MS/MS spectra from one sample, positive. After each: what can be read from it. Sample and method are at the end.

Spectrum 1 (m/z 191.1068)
m=131.0857 i=8 = C10H11+ loss of C2H4O2
m=133.0650 i=7 = C9H9O+ loss of C3H6O
m=135.0806 i=19 = C9H11O+ loss of C3H4O
m=145.1013 i=14 = C11H13+ loss of CH2O2
m=147.0806 i=7 = C10H11O+ loss of C2H4O
m=149.0963 i=6 = C10H13O+ loss of C2H2O
m=163.0756 i=11 = C10H11O2+ loss of C2H4
m=173.0963 i=21 = C12H13O+ loss of H2O
m=176.0470 i=10
m=191.1062 i=100 = precursor
Call: Ion formula C12H15O2+; adduct and structure open. Observed at 7.3 min.

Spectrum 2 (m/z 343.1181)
m=137.0599 i=51 = C8H9O2+
m=151.0392 i=25 = C8H7O3+
m=164.0835 i=15 = C10H12O2+•
m=177.0549 i=14 = C10H9O3+
m=187.0392 i=28 = C11H7O3+
m=191.0705 i=40 = C11H11O3+
m=219.0656 i=100 = C12H11O4+
m=265.0864 i=15 = C17H13O3+ loss of C2H6O3
m=297.1125 i=37 = C18H17O4+ loss of CH2O2
m=343.1177 i=82 = precursor
Call: Ion formula C19H19O6+; adduct and structure open. Observed at 7.3 min.

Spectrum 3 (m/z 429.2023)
m=100.0394 i=4 = C4H6NO2+
m=102.0551 i=55 = C4H8NO2+
m=135.0806 i=39 = C9H11O+
m=147.0805 i=6 = C10H11O+
m=161.0963 i=11 = C11H13O+
m=173.0963 i=36 = C12H13O+
m=234.1128 i=100 = C13H16NO3+
m=401.2077 i=16 = C22H29N2O5+ loss of CO
m=411.1923 i=12 = C23H27N2O5+ loss of H2O
m=429.2010 i=20 = precursor
Call: C23H29N2O6+; most likely C23H28N2O6 as [M+H]+. No structure assigned. Observed at 7.3 min.
Chance of each structure for C23H28N2O6 [M+H]+: CC(C)(c1ccc(OCC(O)CNC=O)cc1)c1ccc(OCC2CNC(=O)O2)cc1 (in silico) (0.15); something else (0.85)

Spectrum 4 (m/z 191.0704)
m=91.0543 i=3 = C7H7+
m=135.0805 i=11 = C9H11O+ loss of C2O2
m=145.1013 i=5
m=147.0805 i=4 = C10H11O+ loss of CO2
m=149.0963 i=5
m=163.0755 i=7 = C10H11O2+ loss of CO
m=173.0600 i=3 = C11H9O2+ loss of H2O
m=173.0962 i=8
m=176.0469 i=8 = C10H8O3+•
m=191.0704 i=100 = precursor
Call: Ion formula C11H11O3+; adduct and structure open. May be an in-source fragment of scan 2. Observed at 7.3 min.

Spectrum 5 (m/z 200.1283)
m=85.1013 i=22 = C6H13+
m=98.0237 i=100 = C4H4NO2+
m=99.0077 i=10 = C4H3O3+
m=102.1278 i=4 = C6H16N+ loss of C4H2O3
m=116.0343 i=8 = C4H6NO3+ loss of C6H12
m=182.1176 i=24 = C10H16NO2+ loss of H2O
m=200.1278 i=10 = precursor
Call: Ion formula C10H18NO3+; adduct and structure open. Observed at 7.4 min.

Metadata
Source given for the study: environmental samples
Acquired on: Q Exactive
Study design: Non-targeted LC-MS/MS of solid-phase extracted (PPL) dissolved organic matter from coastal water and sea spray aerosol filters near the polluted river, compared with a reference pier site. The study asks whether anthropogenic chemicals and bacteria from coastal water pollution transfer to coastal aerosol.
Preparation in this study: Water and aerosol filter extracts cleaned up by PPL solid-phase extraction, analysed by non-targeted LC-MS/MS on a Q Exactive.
Sample metadata: material: aerosol filter extract
Project: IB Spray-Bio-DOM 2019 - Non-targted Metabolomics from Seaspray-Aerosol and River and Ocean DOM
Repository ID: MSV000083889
